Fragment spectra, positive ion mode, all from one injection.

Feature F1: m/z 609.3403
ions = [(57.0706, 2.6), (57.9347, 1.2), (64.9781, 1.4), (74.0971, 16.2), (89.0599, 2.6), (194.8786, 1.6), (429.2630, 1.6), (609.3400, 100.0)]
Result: No confident match or formula. Observed at 11.3 min.

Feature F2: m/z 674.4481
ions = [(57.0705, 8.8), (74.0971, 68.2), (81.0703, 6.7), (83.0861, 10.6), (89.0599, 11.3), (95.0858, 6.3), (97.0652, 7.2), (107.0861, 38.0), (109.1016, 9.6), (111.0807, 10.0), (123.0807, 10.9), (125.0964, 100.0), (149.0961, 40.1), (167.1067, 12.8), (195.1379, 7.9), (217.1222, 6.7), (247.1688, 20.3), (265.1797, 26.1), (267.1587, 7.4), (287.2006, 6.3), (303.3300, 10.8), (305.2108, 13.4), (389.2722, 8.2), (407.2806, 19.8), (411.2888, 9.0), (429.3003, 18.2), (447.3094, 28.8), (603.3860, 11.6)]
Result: The ion is C35H64NO11+. Observed at 11.2 min.
Peak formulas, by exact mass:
  407.2806 C24H39O5+
  305.2108 C19H29O3+
  287.2006 C19H27O2+
  267.1587 C15H23O4+
  265.1797 C16H25O3+
  247.1688 C16H23O2+
  217.1222 C14H17O2+
  195.1379 C12H19O2+
  167.1067 C10H15O2+
  149.0961 C10H13O+
  125.0964 C8H13O+
  123.0807 C8H11O+
  111.0807 C7H11O+
  109.1016 C8H13+
  107.0861 C8H11+
  97.0652 C6H9O+
  95.0858 C7H11+
  89.0599 C4H9O2+
  83.0861 C6H11+
  81.0703 C6H9+
  57.0705 C4H9+

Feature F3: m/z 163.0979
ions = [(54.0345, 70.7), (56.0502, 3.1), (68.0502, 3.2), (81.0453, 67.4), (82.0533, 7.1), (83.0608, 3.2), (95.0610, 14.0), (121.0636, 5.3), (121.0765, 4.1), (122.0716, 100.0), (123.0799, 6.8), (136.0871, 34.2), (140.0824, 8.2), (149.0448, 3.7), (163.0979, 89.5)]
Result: The ion is C8H11N4+. Observed at 11.3 min.
Peak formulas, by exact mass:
  163.0979 C8H11N4+ precursor
  136.0871 C7H10N3+ (HCN lost)
  122.0716 C6H8N3+ (C2H3N lost)
  121.0765 C7H9N2+ (CH2N2 lost)
  95.0610 C5H7N2+ (C3H4N2 lost)
  81.0453 C4H5N2+ (C4H6N2 lost)
  54.0345 C3H4N+ (C5H7N3 lost)

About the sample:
Instrument: Q Exactive HF
Preparation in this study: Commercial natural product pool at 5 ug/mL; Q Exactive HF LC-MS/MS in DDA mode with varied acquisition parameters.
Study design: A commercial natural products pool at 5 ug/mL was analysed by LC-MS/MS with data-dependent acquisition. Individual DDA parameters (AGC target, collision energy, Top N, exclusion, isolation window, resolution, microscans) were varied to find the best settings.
Dose: 5 ug/mL
Material: commercial natural products pool
Method: DDA, isolation window setting 2
Study: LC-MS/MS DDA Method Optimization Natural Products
